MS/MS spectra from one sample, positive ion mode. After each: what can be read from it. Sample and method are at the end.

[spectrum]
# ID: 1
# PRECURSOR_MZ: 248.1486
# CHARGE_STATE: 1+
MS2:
(84.081,7%) (C5H10N+)
(88.075,7%) (C4H10NO+)
(100.076,10%) (C5H10NO+)
(101.059,10%) (C5H9O2+)
(116.034,4%) (C4H6NO3+)
(118.086,9%) (C5H12NO2+)
(131.002,5%)
(149.012,5%)
(152.070,7%) (C8H10NO2+ (loss of C3H12O3))
(170.118,32%) (C9H16NO2+ (loss of C2H6O3))
(176.119,6%)
(188.128,100%) (C9H18NO3+ (loss of C2H4O2))
(194.118,7%) (C11H16NO2+ (loss of 3 H2O))
(212.128,10%) (C11H18NO3+ (loss of 2 H2O))
(229.019,24%)
(230.103,6%)
(230.138,18%) (C11H20NO4+ (loss of H2O))
(248.149,90%) (precursor)
Assignment: C11H22NO5+; most likely C11H21NO5 as [M+H]+. No structure assigned. Estimated probability 0.95. RT = 2.0 min

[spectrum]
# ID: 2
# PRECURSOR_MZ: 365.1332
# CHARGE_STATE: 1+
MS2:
(70.065,7%) (C4H8N+)
(81.033,5%) (C5H5O+)
(110.060,8%) (C6H8NO+)
(118.900,6%)
(130.065,14%) (C9H8N+)
(138.055,37%) (C7H8NO2+)
(154.050,11%) (C7H8NO3+)
(156.066,24%) (C7H10NO3+)
(157.077,20%) (C10H9N2+)
(158.060,7%) (C10H8NO+)
(166.050,9%) (C8H8NO3+)
(175.087,12%) (C10H11N2O+)
(184.060,54%) (C8H10NO4+)
(202.072,8%) (C8H12NO5+)
(203.081,100%) (C11H11N2O2+)
(206.763,6%)
(235.960,7%)
(245.092,13%) (C13H13N2O3+)
(253.097,13%) (C15H13N2O2+)
(299.102,32%) (C16H15N2O4+ (loss of CH6O3))
(324.208,7%)
(329.113,12%) (C17H17N2O5+ (loss of 2 H2O))
(344.353,7%)
(345.230,7%)
(347.123,51%) (C17H19N2O6+ (loss of H2O))
(365.134,44%) (precursor)
Assignment: Ion formula probably C17H21N2O7+. Estimated probability 0.73. RT = 2.1 min

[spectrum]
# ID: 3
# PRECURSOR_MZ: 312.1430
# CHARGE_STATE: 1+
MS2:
(70.065,16%) (C4H8N+)
(84.081,4%) (C5H10N+)
(86.097,4%) (C5H12N+)
(100.076,4%) (C5H10NO+)
(101.023,4%) (C4H5O3+)
(120.081,9%) (C8H10N+)
(128.071,4%) (C6H10NO2+)
(165.054,5%) (C9H9O3+)
(167.070,19%) (C9H11O3+)
(182.081,5%) (C9H12NO3+)
(194.117,16%) (C11H16NO2+)
(198.112,25%) (C10H16NO3+)
(202.085,5%) (C12H12NO2+)
(215.986,4%)
(220.096,6%) (C12H14NO3+ (loss of C3H8O3))
(271.262,8%)
(276.123,8%) (C15H18NO4+ (loss of 2 H2O))
(294.069,5%)
(294.101,4%)
(294.133,100%) (C15H20NO5+ (loss of H2O))
(312.145,37%) (precursor)
Assignment: Level 4: C15H21NO6 | [M+H]+. RT = 2.1 min

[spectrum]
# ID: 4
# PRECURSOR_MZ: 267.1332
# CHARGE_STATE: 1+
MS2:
(55.054,7%) (C4H7+)
(69.070,3%) (C5H9+)
(70.065,2%) (C4H8N+)
(81.034,2%) (C5H5O+)
(81.070,2%) (C6H9+)
(83.049,2%) (C5H7O+)
(84.081,3%) (C5H10N+)
(95.085,3%) (C7H11+)
(97.101,2%) (C7H13+)
(101.060,23%) (C5H9O2+)
(109.101,2%) (C8H13+)
(120.081,8%) (C8H10N+)
(128.071,2%) (C6H10NO2+)
(136.061,3%)
(138.054,2%) (C7H8NO2+)
(141.054,3%) (C7H9O3+)
(149.071,3%) (C8H9N2O+)
(150.055,2%) (C8H8NO2+)
(151.087,2%) (C8H11N2O+)
(162.054,2%) (C9H8NO2+)
(167.081,24%) (C8H11N2O2+)
(171.167,2%)
(175.038,2%)
(204.064,3%)
(249.042,2%)
(249.123,6%) (C13H17N2O3+ (loss of H2O))
(267.133,100%) (precursor)
Assignment: C13H19N2O4+; most likely C13H18N2O4 as [M+H]+. No structure assigned. Estimated probability 0.89. RT = 2.1 min

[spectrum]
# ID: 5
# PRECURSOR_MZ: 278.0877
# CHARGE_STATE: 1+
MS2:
(202.072,6%) (C9H8N5O+ (loss of C2H4O3))
(204.088,9%) (C9H10N5O+ (loss of C2H2O3))
(214.107,5%)
(232.083,87%) (C10H10N5O2+ (loss of CH2O2))
(235.170,6%)
(260.078,100%) (C11H10N5O3+ (loss of H2O))
(278.088,73%) (precursor)
Assignment: Ion formula probably C11H12N5O4+. Estimated probability 0.60. RT = 2.2 min

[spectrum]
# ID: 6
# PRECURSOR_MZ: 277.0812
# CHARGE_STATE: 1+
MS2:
(84.081,6%)
(112.039,10%) (C5H6NO2+)
(231.076,100%) (C12H11N2O3+ (loss of CH2O2))
(235.168,16%)
(277.082,44%) (precursor)
Assignment: Ion formula probably C13H13N2O5+. Estimated probability 0.66. RT = 2.4 min

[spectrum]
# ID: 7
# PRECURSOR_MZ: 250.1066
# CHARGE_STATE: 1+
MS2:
(137.060,6%) (C8H9O2+)
(162.055,7%) (C9H8NO2+ (loss of C4H8O2))
(162.091,3%) (C10H12NO+ (loss of C3H4O3))
(176.070,11%) (C10H10NO2+ (loss of C3H6O2))
(190.086,34%) (C11H12NO2+ (loss of C2H4O2))
(204.100,3%)
(209.060,2%)
(218.081,58%) (C12H12NO3+ (loss of CH4O))
(219.089,6%) (C12H13NO3+•)
(232.059,3%)
(232.096,3%) (C13H14NO3+ (loss of H2O))
(250.107,100%) (precursor)
Assignment: The ion is C13H16NO4+. Estimated probability 0.99. RT = 2.5 min

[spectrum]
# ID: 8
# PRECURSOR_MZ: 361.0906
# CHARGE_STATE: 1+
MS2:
(123.044,15%) (C7H7O2+)
(161.060,4%) (C10H9O2+)
(205.049,4%) (C11H9O4+)
(227.070,5%) (C14H11O3+)
(251.070,12%) (C16H11O3+)
(253.085,7%) (C16H13O3+)
(263.070,6%) (C17H11O3+ (loss of CH6O5))
(269.080,50%) (C16H13O4+ (loss of C2H4O4))
(279.065,87%) (C17H11O4+ (loss of CH6O4))
(281.080,43%) (C17H13O4+ (loss of CH4O4))
(295.060,11%) (C17H11O5+ (loss of CH6O3))
(297.075,78%) (C17H13O5+ (loss of CH2O2 + H2O))
(299.090,5%)
(307.060,35%) (C18H11O5+ (loss of 3 H2O))
(325.070,100%) (C18H13O6+ (loss of 2 H2O))
Assignment: The ion is C18H17O8+. Estimated probability 0.99. RT = 2.5 min

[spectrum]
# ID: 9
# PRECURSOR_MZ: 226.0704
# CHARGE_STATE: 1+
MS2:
(82.065,6%) (C5H8N+)
(84.081,6%)
(101.060,6%) (C5H9O2+)
(126.055,10%) (C6H8NO2+)
(136.076,25%) (C8H10NO+ (loss of C2H2O4))
(138.055,10%) (C7H8NO2+ (loss of C3H4O3))
(140.071,7%) (C7H10NO2+ (loss of C3H2O3))
(143.920,6%)
(152.071,5%) (C8H10NO2+ (loss of C2H2O3))
(154.086,13%) (C8H12NO2+ (loss of C2O3))
(161.107,11%)
(161.930,4%)
(164.071,5%) (C9H10NO2+ (loss of CH2O3))
(179.118,14%)
(180.065,16%) (C9H10NO3+ (loss of CH2O2))
(182.081,100%) (C9H12NO3+ (loss of CO2))
(208.059,5%)
(208.096,5%)
(226.071,33%) (precursor)
Assignment: Ion formula probably C10H12NO5+. Estimated probability 0.78. RT = 2.5 min

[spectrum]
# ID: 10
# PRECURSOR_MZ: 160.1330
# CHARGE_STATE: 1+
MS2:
(55.055,5%) (C4H7+)
(79.054,4%) (C6H7+ (loss of C2H11NO2))
(81.070,4%) (C6H9+ (loss of C2H9NO2))
(83.086,7%) (C6H11+ (loss of C2H7NO2))
(97.101,15%) (C7H13+ (loss of CH5NO2))
(107.085,9%) (C8H11+ (loss of 2 H2O + NH3))
(113.964,8%)
(124.112,7%) (C8H14N+ (loss of 2 H2O))
(125.096,7%) (C8H13O+ (loss of H2O + NH3))
(133.035,6%)
(142.123,100%) (C8H16NO+ (loss of H2O))
(160.133,58%) (precursor)
Assignment: 8-aminooctanoic acid, C8H17NO2, [M+H]+, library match (level 2). SMILES NCCCCCCCC(=O)O. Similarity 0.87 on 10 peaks. RT = 2.5 min

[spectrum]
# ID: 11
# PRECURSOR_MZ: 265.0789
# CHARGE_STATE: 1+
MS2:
(55.055,2%) (C4H7+)
(56.050,1%) (C3H6N+)
(72.103,1%)
(75.990,1%)
(84.081,2%) (C5H10N+)
(99.863,2%)
(100.076,3%) (C5H10NO+)
(101.060,2%) (C5H9O2+)
(111.081,2%) (C7H11O+)
(128.071,29%) (C6H10NO2+)
(149.012,3%)
(163.076,2%)
(164.107,9%)
(179.016,2%)
(205.061,7%) (C10H9N2O3+ (loss of H5NaO2))
(206.079,6%) (C9H13NNaO3+ (loss of CHNO2))
(219.114,2%)
(223.047,2%)
(247.072,8%)
(247.107,6%)
(247.145,3%)
(265.080,100%) (precursor)
Assignment: The ion is C10H14N2NaO5+. Another ion of the same compound would help confirm this. Estimated probability 0.92. RT = 2.5 min

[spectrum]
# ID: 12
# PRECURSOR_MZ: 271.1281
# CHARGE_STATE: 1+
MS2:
(55.018,2%) (C3H3O+)
(57.070,2%) (C4H9+)
(67.055,2%) (C5H7+)
(69.070,1%) (C5H9+)
(70.065,2%) (C4H8N+)
(71.049,1%) (C4H7O+)
(81.070,2%) (C6H9+)
(84.081,2%) (C5H10N+)
(95.085,3%) (C7H11+)
(99.044,2%) (C5H7O2+)
(101.060,2%) (C5H9O2+)
(109.102,3%) (C8H13+)
(125.097,1%) (C8H13O+)
(130.086,1%) (C6H12NO2+)
(137.059,2%) (C8H9O2+)
(149.013,3%)
(161.096,2%) (C11H13O+)
(163.086,24%) (C9H11N2O+)
(175.087,6%) (C10H11N2O+ (loss of C2H8O4))
(181.097,15%) (C9H13N2O2+ (loss of C3H6O3))
(189.103,2%) (C11H13N2O+ (loss of CH6O4))
(217.097,18%) (C12H13N2O2+ (loss of 3 H2O))
(224.092,2%) (C11H14NO4+ (loss of CH5NO))
(225.089,2%)
(228.979,2%)
(229.019,6%)
(235.108,22%) (C12H15N2O3+ (loss of 2 H2O))
(246.983,1%)
(252.122,3%)
(253.119,33%) (C12H17N2O4+ (loss of H2O))
(271.129,100%) (precursor)
Assignment: C12H19N2O5+; most likely C12H18N2O5 as [M+H]+. No structure assigned. Estimated probability 0.94. RT = 2.6 min.
Ranked candidates for C12H18N2O5 [M+H]+: OCC(O)C=Cc1cnc(CC(O)C(O)CO)cn1: 10% | not listed: 90%

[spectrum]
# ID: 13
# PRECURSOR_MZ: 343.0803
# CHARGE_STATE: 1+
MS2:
(70.065,4%)
(123.044,26%) (C7H7O2+)
(137.023,20%) (C7H5O3+)
(189.054,6%) (C11H9O3+)
(211.075,7%) (C14H11O2+)
(235.075,6%) (C16H11O2+)
(251.069,12%)
(253.085,10%) (C16H13O3+ (loss of C2H2O4))
(263.070,9%) (C17H11O3+ (loss of CH4O4))
(269.081,33%) (C16H13O4+ (loss of C2H2O3))
(279.065,88%) (C17H11O4+ (loss of CH2O2 + H2O))
(281.081,56%) (C17H13O4+ (loss of CH2O3))
(297.075,100%) (C17H13O5+ (loss of CH2O2))
(299.089,7%)
(307.060,23%) (C18H11O5+ (loss of 2 H2O))
(325.070,77%) (C18H13O6+ (loss of H2O))
(343.082,5%) (precursor)
Assignment: The ion is C18H15O7+. Estimated probability 1.00. RT = 2.6 min

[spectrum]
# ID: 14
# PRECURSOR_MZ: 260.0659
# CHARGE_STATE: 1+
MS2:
(84.081,4%)
(86.096,4%)
(121.065,4%)
(123.044,9%) (C7H7O2+)
(130.086,5%)
(132.102,5%)
(149.012,11%)
(149.060,12%) (C9H9O2+)
(184.989,8%)
(196.097,4%)
(198.066,6%) (C11H8N3O+ (loss of CH2O3))
(214.062,10%) (C11H8N3O2+ (loss of CH2O2))
(223.049,6%)
(232.072,100%) (C11H10N3O3+ (loss of CO))
(242.056,5%) (C12H8N3O3+ (loss of H2O))
(260.067,81%) (precursor)
Assignment: Ion formula probably C12H10N3O4+. Estimated probability 0.68. RT = 2.6 min

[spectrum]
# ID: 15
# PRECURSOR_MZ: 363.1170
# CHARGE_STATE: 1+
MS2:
(70.065,4%) (C4H8N+)
(84.080,6%) (C5H10N+)
(86.096,5%) (C5H12N+)
(106.029,5%) (C6H4NO+)
(110.071,6%)
(116.071,4%) (C5H10NO2+)
(123.044,17%) (C7H7O2+)
(147.045,5%) (C9H7O2+)
(156.077,18%)
(163.039,18%) (C9H7O3+)
(208.097,15%) (C11H14NO3+)
(241.123,4%)
(256.096,6%)
(258.074,5%)
(268.060,19%) (C15H10NO4+ (loss of C2H9NO3))
(271.111,6%)
(281.091,4%) (C16H13N2O3+ (loss of CH6O4))
(282.077,7%) (C16H12NO4+ (loss of CH7NO3))
(285.087,9%) (C15H13N2O4+ (loss of C2H6O3))
(286.071,8%) (C15H12NO5+ (loss of C2H7NO2))
(299.103,18%) (C16H15N2O4+ (loss of CH2O2 + H2O))
(300.086,8%) (C16H14NO5+ (loss of CH5NO2))
(301.117,9%) (C16H17N2O4+ (loss of CH2O3))
(309.084,8%)
(310.071,77%) (C17H12NO5+ (loss of 2 H2O + NH3))
(317.114,8%) (C16H17N2O5+ (loss of CH2O2))
(327.097,22%) (C17H15N2O5+ (loss of 2 H2O))
(328.080,17%)
(344.150,5%)
(345.108,100%) (C17H17N2O6+ (loss of H2O))
(345.146,11%)
(363.119,16%) (precursor)
Assignment: The ion is C17H19N2O7+. Estimated probability 0.94. RT = 2.7 min

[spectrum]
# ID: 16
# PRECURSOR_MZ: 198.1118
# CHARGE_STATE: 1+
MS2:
(55.055,11%) (C4H7+)
(81.070,6%) (C6H9+)
(83.049,6%) (C5H7O+)
(87.044,6%) (C4H7O2+)
(98.060,100%) (C5H8NO+)
(101.060,27%) (C5H9O2+ (loss of C5H7NO))
(106.992,10%)
(112.040,9%) (C5H6NO2+ (loss of C5H10O))
(113.964,16%)
(115.964,20%)
(123.955,5%)
(124.039,88%) (C6H6NO2+ (loss of C4H10O))
(125.002,24%)
(133.034,8%)
(133.975,6%)
(137.060,6%) (C8H9O2+ (loss of C2H7NO))
(138.055,13%) (C7H8NO2+ (loss of C3H8O))
(142.050,10%) (C6H8NO3+ (loss of C4H8))
(152.071,22%) (C8H10NO2+ (loss of C2H6O))
(152.107,58%) (C9H14NO+ (loss of CH2O2))
(156.051,11%)
(156.065,50%) (C7H10NO3+ (loss of C3H6))
(158.003,20%)
(166.050,80%)
(176.013,9%)
(180.065,37%)
(180.102,57%) (C10H14NO2+ (loss of H2O))
(184.060,77%)
(198.112,89%) (precursor)
Assignment: The ion is C10H16NO3+. Estimated probability 1.00. RT = 2.8 min

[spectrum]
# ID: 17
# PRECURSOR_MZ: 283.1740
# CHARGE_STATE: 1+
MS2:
(89.060,100%) (C4H9O2+)
(133.086,37%) (C6H13O3+)
(177.112,4%) (C8H17O4+)
Assignment: The ion is C12H27O7+. Estimated probability 1.00. RT = 2.8 min

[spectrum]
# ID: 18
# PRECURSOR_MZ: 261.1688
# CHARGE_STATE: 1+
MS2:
(71.049,7%) (C4H7O+)
(81.070,7%) (C6H9+)
(95.086,8%) (C7H11+)
(99.081,6%) (C6H11O+)
(105.070,12%) (C8H9+)
(107.085,8%) (C8H11+)
(119.085,16%) (C9H11+)
(121.101,7%) (C9H13+)
(133.101,7%) (C10H13+)
(135.117,9%) (C10H15+)
(149.012,5%)
(161.132,100%) (C12H17+)
(179.143,45%) (C12H19O+ (loss of CH6O4))
(189.127,11%) (C13H17O+ (loss of H8O4))
(207.138,29%) (C13H19O2+ (loss of 3 H2O))
(216.068,5%)
(225.148,14%) (C13H21O3+ (loss of 2 H2O))
(243.158,6%)
(244.064,7%)
Assignment: C13H25O5+; most likely C13H24O5 as [M+H]+. No structure assigned. Estimated probability 0.95. RT = 2.8 min

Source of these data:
Sample origin: Equus quagga boehmi
Mass spectrometer: Q Exactive
Preparation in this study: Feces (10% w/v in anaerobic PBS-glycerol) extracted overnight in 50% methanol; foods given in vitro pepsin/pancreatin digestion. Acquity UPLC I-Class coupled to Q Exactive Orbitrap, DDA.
Extract: 50% methanol
Material: feces
Method: LC-MS/MS, Q Exactive, DDA
Data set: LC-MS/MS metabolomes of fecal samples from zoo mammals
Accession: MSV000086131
